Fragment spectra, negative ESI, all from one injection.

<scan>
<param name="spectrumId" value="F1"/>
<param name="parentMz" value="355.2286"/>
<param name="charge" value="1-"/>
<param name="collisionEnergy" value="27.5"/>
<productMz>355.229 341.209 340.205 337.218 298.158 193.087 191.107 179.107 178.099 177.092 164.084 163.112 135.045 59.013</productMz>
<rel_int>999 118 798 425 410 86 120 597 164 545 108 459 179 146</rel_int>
<ann>"precursor" "" "C22H28O3-•" "C23H29O2- (loss of H2O)" "C19H22O3-•" "C11H13O3- (loss of C12H18)" "C12H15O2- (loss of C11H16O)" "C11H15O2- (loss of C12H16O)" "C11H14O2-•" "C11H13O2- (loss of C12H18O)" "C10H12O2-•" "C11H15O- (loss of C12H16O2)" "C8H7O2-" ""</ann>
</scan>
Ion C23H31O3-, likely [M-H]- of C23H32O3; structure open.

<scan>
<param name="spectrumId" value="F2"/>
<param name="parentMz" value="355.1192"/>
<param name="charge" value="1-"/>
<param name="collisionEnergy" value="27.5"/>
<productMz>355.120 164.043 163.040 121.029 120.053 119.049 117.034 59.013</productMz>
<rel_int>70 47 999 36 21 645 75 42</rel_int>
<ann>"precursor" "" "C9H7O3- (loss of C11H12O3)" "" "" "C8H7O-" "" ""</ann>
</scan>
Ion C20H19O6-, likely [M-H]- of C20H20O6; structure open.

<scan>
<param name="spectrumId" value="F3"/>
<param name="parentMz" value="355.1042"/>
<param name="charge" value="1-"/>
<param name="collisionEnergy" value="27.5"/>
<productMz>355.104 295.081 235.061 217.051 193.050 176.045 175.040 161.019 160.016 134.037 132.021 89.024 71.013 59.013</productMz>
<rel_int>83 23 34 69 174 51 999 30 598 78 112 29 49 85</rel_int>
<ann>"precursor" "" "" "C12H9O4- (loss of C4H10O5)" "C10H9O4- (loss of C6H10O5)" "" "C10H7O3- (loss of C6H12O6)" "" "" "" "" "" "" ""</ann>
</scan>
Ion C16H19O9-, likely [M-H]- of C16H20O9; structure open.
Possible structures for C16H20O9 [M-H]- (probability): COc1cc(C=CC(=O)OC2C(O)OC(CO)C(O)C2O)ccc1O: 0.47; HY-N2723, COc1cc(C=CC(=O)OCC2OC(O)C(O)C(O)C2O)ccc1O: 0.04; Feruloyl Hexoside, COc1cc(C=CC(=O)OC2OC(CO)C(O)C(O)C2O)ccc1O: 0.04; not listed: 0.45

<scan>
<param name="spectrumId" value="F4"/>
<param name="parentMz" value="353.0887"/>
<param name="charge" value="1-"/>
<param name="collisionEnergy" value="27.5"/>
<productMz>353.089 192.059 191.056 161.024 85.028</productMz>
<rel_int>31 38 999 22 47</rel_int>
<ann>"precursor" "" "C7H11O6- quinate" "C9H5O3- (*C(=O)C=Cc1ccc(O)c(O)c1)" ""</ann>
</scan>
Putatively Chlorogenic Acid (C16H18O9, [M-H]-): O=C(C=Cc1ccc(O)c(O)c1)OC1CC(O)(C(=O)O)CC(O)C1O.

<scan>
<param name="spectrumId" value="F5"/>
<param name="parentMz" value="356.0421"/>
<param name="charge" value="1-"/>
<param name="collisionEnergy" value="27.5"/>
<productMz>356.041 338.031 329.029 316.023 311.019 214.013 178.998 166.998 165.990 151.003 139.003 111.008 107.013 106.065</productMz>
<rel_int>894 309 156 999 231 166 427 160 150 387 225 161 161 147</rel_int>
<ann>"precursor" "" "" "C15H8O8-•" "" "" "" "" "" "" "" "" "" ""</ann>
</scan>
Composition C17H10NO8-; not identified further.

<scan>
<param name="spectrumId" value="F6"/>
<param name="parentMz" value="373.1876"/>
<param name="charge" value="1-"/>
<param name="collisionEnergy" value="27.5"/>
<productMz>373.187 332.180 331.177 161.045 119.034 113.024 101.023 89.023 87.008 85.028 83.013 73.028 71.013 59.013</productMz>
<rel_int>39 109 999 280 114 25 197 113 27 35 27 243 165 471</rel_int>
<ann>"precursor" "" "C16H27O7- (loss of C2H2O)" "C6H9O5-" "C4H7O4-" "" "" "" "" "" "" "" "" ""</ann>
</scan>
Ion C18H29O8-, likely [M-H]- of C18H30O8; structure open.

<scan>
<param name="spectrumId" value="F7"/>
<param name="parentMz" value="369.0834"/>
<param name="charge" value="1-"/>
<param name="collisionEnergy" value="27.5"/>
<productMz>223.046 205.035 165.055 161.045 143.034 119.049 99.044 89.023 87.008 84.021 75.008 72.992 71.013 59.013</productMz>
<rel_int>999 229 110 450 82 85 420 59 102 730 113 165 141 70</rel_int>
<ann>"C7H11O8- (loss of C9H6O2)" "C7H9O7- (loss of C9H8O3)" "C9H9O3-" "C6H9O5-" "C6H7O4-" "" "" "" "" "" "" "" "" ""</ann>
</scan>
Ion C16H17O10-, likely [M-H]- of C16H18O10; structure open.

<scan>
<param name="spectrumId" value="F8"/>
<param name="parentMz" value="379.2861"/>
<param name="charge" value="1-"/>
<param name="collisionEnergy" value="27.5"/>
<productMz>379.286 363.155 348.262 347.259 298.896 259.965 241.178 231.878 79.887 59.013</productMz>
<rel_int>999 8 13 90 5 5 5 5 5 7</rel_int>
<ann>"precursor" "" "" "C22H35O3- (loss of CH4O)" "" "" "" "" "" ""</ann>
</scan>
Ion C23H39O4-, likely [M-H]- of C23H40O4; structure open.
Possible structures for C23H40O4 [M-H]- (probability): CCCCCCCCCCCCCCCCC1(O)C=CC(=O)C1C(=O)OC: 0.13; CCCCC1C(=O)C(C)=C(C)C1(O)CCCCCCCCCCC(=O)OC: 0.05; not listed: 0.82

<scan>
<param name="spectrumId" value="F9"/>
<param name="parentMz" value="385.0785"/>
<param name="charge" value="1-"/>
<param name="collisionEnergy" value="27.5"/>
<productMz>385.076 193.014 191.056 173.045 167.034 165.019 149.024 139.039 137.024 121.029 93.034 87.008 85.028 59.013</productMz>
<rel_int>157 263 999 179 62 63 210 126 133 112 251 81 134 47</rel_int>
<ann>"precursor" "C9H5O5- (loss of C7H12O6)" "C7H11O6- (loss of C9H6O5)" "C7H9O5-" "C8H7O4-" "C8H5O4-" "C8H5O3-" "C7H7O3-" "C7H5O3-" "" "" "" "" ""</ann>
</scan>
Composition C16H17O11-; not identified further. Likely class: Organooxygen compounds.

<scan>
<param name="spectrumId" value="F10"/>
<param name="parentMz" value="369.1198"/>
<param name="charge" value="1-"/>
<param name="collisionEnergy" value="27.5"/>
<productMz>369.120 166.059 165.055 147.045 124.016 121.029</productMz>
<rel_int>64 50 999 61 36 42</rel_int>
<ann>"precursor" "" "C9H9O3-" "C9H7O2-" "" "C7H5O2-"</ann>
</scan>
Ion C17H21O9-, likely [M-H]- of C17H22O9; structure open.

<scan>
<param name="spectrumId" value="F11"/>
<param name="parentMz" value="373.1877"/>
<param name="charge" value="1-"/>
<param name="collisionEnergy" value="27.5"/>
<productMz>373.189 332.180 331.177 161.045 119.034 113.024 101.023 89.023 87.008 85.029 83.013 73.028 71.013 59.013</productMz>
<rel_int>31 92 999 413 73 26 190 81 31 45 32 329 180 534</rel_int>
<ann>"precursor" "" "C16H27O7- (loss of C2H2O)" "C6H9O5-" "C4H7O4-" "" "" "" "" "" "" "" "" ""</ann>
</scan>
Ion C18H29O8-, likely [M-H]- of C18H30O8; structure open.

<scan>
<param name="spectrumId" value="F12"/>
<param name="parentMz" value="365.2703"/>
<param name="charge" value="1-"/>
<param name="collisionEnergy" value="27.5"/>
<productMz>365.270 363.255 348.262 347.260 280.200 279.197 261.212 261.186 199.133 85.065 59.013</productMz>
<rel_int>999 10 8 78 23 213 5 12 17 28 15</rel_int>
<ann>"precursor" "" "" "C22H35O3- (loss of H2O)" "" "C17H27O3- (loss of C5H10O)" "" "C17H25O2- (loss of C5H12O2)" "C11H19O3- (loss of C11H18O)" "" ""</ann>
</scan>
Composition C22H37O4-; not identified further.

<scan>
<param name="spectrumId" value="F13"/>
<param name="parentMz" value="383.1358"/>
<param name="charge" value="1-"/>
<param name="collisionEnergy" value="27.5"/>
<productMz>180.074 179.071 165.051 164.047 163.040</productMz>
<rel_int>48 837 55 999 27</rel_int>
<ann>"" "C10H11O3-" "" "C9H8O3-•" ""</ann>
</scan>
Ion C18H23O9-, likely [M-H]- of C18H24O9; structure open.

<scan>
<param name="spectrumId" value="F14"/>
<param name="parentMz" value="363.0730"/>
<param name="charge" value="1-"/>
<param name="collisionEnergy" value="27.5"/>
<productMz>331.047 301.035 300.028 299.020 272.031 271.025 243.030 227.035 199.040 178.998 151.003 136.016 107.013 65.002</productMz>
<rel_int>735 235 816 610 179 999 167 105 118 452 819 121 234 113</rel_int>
<ann>"C16H11O8- (loss of CH4O)" "C15H9O7- (loss of C2H6O2)" "C15H8O7-•" "" "" "" "C13H7O5- (loss of C4H8O4)" "C13H7O4- (loss of C4H8O5)" "C12H7O3- (loss of C5H8O6)" "" "" "C7H4O3-•" "" ""</ann>
</scan>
Ion C17H15O9-, likely [M-H]- of C17H16O9; structure open.
Possible structures for C17H16O9 [M-H]- (probability): COC1(O)C(=O)c2c(O)cc(O)cc2OC1(OC)c1ccc(O)c(O)c1: 0.41; COC1(O)C=CC(c2oc3cc(O)cc(O)c3c(=O)c2O)=CC1(O)OC: 0.03; CCOC1(c2ccc(O)c(O)c2)Oc2cc(O)cc(O)c2C(=O)C1(O)O: 0.03; not listed: 0.53

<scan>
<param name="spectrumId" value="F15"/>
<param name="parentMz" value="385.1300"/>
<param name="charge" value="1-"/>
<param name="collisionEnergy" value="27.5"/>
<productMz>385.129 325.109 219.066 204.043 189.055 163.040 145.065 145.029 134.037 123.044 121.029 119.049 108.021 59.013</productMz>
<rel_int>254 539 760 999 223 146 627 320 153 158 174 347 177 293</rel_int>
<ann>"precursor" "C19H17O5- (loss of C2H4O2)" "C12H11O4- (loss of C9H10O3)" "C11H8O4-•" "C11H9O3- (loss of C10H12O4)" "C9H7O3-" "C10H9O-" "C9H5O2-" "C8H6O2-•" "C7H7O2-" "C7H5O2-" "C8H7O-" "" ""</ann>
</scan>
Composition C21H21O7-; not identified further.

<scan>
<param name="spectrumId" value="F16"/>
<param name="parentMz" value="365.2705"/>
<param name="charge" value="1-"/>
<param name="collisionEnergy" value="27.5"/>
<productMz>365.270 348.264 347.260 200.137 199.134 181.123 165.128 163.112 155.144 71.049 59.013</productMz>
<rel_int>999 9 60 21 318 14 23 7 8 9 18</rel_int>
<ann>"precursor" "" "C22H35O3- (loss of H2O)" "" "C11H19O3- (loss of C11H18O)" "C11H17O2- (loss of C11H20O2)" "C11H17O-" "" "" "" ""</ann>
</scan>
Composition C22H37O4-; not identified further.

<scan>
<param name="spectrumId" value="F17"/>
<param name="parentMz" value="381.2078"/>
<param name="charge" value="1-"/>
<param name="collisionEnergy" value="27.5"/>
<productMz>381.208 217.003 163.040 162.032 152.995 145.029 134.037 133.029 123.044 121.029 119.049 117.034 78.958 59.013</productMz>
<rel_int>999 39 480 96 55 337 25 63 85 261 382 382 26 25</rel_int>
<ann>"precursor" "" "C9H7O3-" "C9H6O3-•" "" "C9H5O2-" "" "C8H5O2-" "C7H7O2-" "C7H5O2-" "C8H7O-" "C8H5O-" "" ""</ann>
</scan>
Ion C24H29O4-, likely [M-H]- of C24H30O4; structure open.

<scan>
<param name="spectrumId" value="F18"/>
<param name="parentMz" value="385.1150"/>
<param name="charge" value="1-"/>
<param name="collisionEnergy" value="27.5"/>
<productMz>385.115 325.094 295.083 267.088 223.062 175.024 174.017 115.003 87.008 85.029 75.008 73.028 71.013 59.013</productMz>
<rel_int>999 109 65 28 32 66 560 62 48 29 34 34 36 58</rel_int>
<ann>"precursor" "C15H17O8- (loss of C2H4O2)" "C14H15O7- (loss of C3H6O3)" "C13H15O6- (loss of C4H6O4)" "C11H11O5- (loss of C6H10O5)" "C6H7O6-" "C6H6O6-•" "" "" "C4H5O2-" "" "" "" ""</ann>
</scan>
Composition C17H21O10-; not identified further.

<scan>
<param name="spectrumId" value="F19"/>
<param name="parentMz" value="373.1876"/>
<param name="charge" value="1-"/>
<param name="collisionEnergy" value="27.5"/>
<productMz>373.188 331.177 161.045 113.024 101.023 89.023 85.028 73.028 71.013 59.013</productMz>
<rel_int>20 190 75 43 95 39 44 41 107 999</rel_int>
<ann>"precursor" "" "" "C5H5O3-" "" "" "" "" "" ""</ann>
</scan>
[M+CH3COO]-, C16H26O6, C=CC(C=C(C)COC1OC(CO)C(O)C(O)C1O)C(=C)C, 2-[(2E)-4-ethenyl-2,5-dimethylhexa-2,5-dienoxy]-6-(hydroxymethyl)oxane-3,4,5-triol [level 2] No standard was run, so an isomer is possible.

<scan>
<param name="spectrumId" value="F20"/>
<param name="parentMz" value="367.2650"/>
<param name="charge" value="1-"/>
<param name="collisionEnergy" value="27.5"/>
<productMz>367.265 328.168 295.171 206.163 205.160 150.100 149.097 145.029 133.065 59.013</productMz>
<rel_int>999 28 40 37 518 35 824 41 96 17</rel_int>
<ann>"precursor" "" "C20H23O2- (loss of C5H12)" "" "C14H21O- (loss of C11H14O)" "" "C10H13O-" "C9H5O2-" "C9H9O-" ""</ann>
</scan>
Ion C25H35O2-, likely [M-H]- of C25H36O2; structure open. Likely class: Benzene and substituted derivatives.
Possible structures for C25H36O2 [M-H]- (probability): CC(C)(C)CC(C)(C)c1ccc(O)c(Cc2cc(C(C)(C)C)ccc2O)c1 (in silico): 0.18; CC(C)(C)c1cc(Cc2cccc(C(C)(C)C)c2O)c(O)c(C(C)(C)C)c1: 0.04; CC(C)(C)c1ccc(O)c(Cc2cc(C(C)(C)C)cc(C(C)(C)C)c2O)c1 (in silico): 0.03; not listed: 0.75

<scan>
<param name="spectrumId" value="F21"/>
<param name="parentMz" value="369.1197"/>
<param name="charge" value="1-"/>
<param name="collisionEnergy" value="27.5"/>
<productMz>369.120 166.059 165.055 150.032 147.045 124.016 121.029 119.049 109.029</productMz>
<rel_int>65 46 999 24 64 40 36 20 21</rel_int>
<ann>"precursor" "" "C9H9O3-" "" "C9H7O2-" "" "" "" ""</ann>
</scan>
Ion C17H21O9-, likely [M-H]- of C17H22O9; structure open.

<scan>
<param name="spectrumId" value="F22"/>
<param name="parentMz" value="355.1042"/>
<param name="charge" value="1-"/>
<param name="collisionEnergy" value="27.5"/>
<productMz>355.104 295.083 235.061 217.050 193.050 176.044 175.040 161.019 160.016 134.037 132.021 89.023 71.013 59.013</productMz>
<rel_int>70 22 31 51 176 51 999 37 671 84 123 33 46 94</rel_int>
<ann>"precursor" "" "" "C12H9O4- (loss of C4H10O5)" "C10H9O4- (loss of C6H10O5)" "" "C10H7O3- (loss of C6H12O6)" "" "" "" "" "" "" ""</ann>
</scan>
Ion C16H19O9-, likely [M-H]- of C16H20O9; structure open.
Possible structures for C16H20O9 [M-H]- (probability): COc1cc(C=CC(=O)OC2C(O)OC(CO)C(O)C2O)ccc1O: 0.47; HY-N2723, COc1cc(C=CC(=O)OCC2OC(O)C(O)C(O)C2O)ccc1O: 0.04; Feruloyl Hexoside, COc1cc(C=CC(=O)OC2OC(CO)C(O)C(O)C2O)ccc1O: 0.04; not listed: 0.45

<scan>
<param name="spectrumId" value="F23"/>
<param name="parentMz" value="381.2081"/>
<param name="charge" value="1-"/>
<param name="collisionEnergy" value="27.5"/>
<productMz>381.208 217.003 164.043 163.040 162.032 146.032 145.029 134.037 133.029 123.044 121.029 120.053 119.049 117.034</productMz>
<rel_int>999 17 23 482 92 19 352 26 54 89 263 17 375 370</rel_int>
<ann>"precursor" "" "" "C9H7O3-" "C9H6O3-•" "" "C9H5O2-" "" "C8H5O2-" "C7H7O2-" "C7H5O2-" "" "C8H7O-" "C8H5O-"</ann>
</scan>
Ion C24H29O4-, likely [M-H]- of C24H30O4; structure open.

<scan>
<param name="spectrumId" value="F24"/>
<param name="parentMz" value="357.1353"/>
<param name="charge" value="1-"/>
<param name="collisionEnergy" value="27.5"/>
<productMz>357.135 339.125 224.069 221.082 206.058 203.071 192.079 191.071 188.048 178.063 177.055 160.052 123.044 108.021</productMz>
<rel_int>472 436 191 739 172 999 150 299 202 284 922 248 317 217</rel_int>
<ann>"precursor" "C20H19O5- (loss of H2O)" "C11H12O5-•" "C12H13O4- (loss of C8H8O2)" "C11H10O4-•" "C12H11O3- (loss of C8H10O3)" "C11H12O3-•" "C11H11O3- (loss of C9H10O3)" "C11H8O3-•" "C10H10O3-•" "C10H9O3- (loss of C10H12O3)" "C10H8O2-•" "C7H7O2-" "C6H4O2-•"</ann>
</scan>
Ion C20H21O6-, likely [M-H]- of C20H22O6; structure open.

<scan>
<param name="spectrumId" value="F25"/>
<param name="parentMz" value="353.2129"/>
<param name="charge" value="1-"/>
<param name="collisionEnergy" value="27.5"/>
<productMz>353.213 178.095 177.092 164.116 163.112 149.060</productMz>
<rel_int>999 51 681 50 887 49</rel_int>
<ann>"precursor" "" "C11H13O2- (loss of C12H16O)" "" "C11H15O- (loss of C12H14O2)" "C9H9O2-"</ann>
</scan>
Ion C23H29O3-, likely [M-H]- of C23H30O3; structure open. Likely class: Benzene and substituted derivatives.
Possible structures for C23H30O3 [M-H]- (probability): Cc1cc(Cc2cc(C)cc(C(C)(C)C=O)c2O)c(O)c(C(C)(C)C)c1 (in silico): 0.10; Cc1cc(C(C)(C)C)cc(Cc2cc(C(C)(C)C)cc(C=O)c2O)c1O: 0.09; Cc1cc(Cc2cc(C=O)cc(C(C)(C)C)c2O)c(O)c(C(C)(C)C)c1 (in silico): 0.04; bis(3-tert-butyl-2-hydroxy-5-methylphenyl)methanone, Cc1cc(C(=O)c2cc(C)cc(C(C)(C)C)c2O)c(O)c(C(C)(C)C)c1: 0.03; not listed: 0.74

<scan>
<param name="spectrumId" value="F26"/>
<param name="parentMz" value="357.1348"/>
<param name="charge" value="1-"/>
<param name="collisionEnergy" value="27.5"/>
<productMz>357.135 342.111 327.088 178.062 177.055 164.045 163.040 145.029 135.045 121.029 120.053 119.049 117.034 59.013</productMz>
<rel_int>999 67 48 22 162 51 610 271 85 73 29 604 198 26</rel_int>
<ann>"precursor" "C19H18O6-•" "C18H15O6- (loss of C2H6)" "" "C10H9O3- (loss of C10H12O3)" "" "C9H7O3- (loss of C11H14O3)" "C9H5O2-" "C8H7O2-" "C7H5O2-" "" "C8H7O-" "C8H5O-" ""</ann>
</scan>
Ion C20H21O6-, likely [M-H]- of C20H22O6; structure open.

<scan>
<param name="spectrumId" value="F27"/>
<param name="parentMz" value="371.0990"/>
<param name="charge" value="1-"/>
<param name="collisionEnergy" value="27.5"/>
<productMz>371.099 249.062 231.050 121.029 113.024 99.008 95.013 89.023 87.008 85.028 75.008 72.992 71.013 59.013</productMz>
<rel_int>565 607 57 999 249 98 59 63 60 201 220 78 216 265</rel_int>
<ann>"precursor" "C9H13O8- (loss of C7H6O2)" "" "C7H5O2-" "" "" "" "" "" "" "" "" "" ""</ann>
</scan>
C16H20O10, seen as [M-H]-. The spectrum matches 6-(3-benzoyloxy-2-hydroxypropoxy)-3,4,5-trihydroxyoxane-2-carboxylic acid, O=C(OCC(O)COC1OC(C(=O)O)C(O)C(O)C1O)c1ccccc1 (MSI level 2). Stereochemistry is not determined.

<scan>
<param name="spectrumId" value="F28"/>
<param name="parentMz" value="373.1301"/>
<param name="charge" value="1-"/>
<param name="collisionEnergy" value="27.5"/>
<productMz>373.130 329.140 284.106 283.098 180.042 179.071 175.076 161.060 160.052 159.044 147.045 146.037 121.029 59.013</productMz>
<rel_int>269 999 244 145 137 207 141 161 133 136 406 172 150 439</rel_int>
<ann>"precursor" "C19H21O5- (loss of CO2)" "C17H16O4-•" "C17H15O4- (loss of C3H6O3)" "C9H8O4-•" "C10H11O3- (loss of C10H10O4)" "C11H11O2- (loss of C9H10O5)" "" "C10H8O2-•" "C10H7O2-" "C9H7O2-" "C9H6O2-•" "C7H5O2-" ""</ann>
</scan>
Ion C20H21O7-, likely [M-H]- of C20H22O7; structure open.
Possible structures for C20H22O7 [M-H]- (probability): lariciresinoic acid, COc1cc(CC2COC(c3ccc(O)c(OC)c3)C2C(=O)O)ccc1O: 0.14; isohydroxymatairesinol, COc1cc(CC2C(=O)OC(c3ccc(O)c(OC)c3)C2CO)ccc1O: 0.05; not listed: 0.81

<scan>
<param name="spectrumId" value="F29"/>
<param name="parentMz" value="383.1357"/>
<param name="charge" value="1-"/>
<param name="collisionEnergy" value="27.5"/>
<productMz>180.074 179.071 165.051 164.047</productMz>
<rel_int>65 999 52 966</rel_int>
<ann>"" "C10H11O3-" "" "C9H8O3-•"</ann>
</scan>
Ion C18H23O9-, likely [M-H]- of C18H24O9; structure open.

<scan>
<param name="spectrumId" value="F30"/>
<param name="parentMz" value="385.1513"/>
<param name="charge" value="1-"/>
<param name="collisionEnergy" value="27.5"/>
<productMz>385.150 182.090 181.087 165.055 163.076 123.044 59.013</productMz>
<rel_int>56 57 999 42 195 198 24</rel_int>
<ann>"precursor" "" "C10H13O3-" "C9H9O3-" "C10H11O2-" "C7H7O2-" ""</ann>
</scan>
Ion C18H25O9-, likely [M-H]- of C18H26O9; structure open.

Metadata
Organism listed for the study: Michelia maudiae
Instrument: Q Exactive
Project: Reference metabolome of Michelia maudiae, several tissues, redundant spectra removed
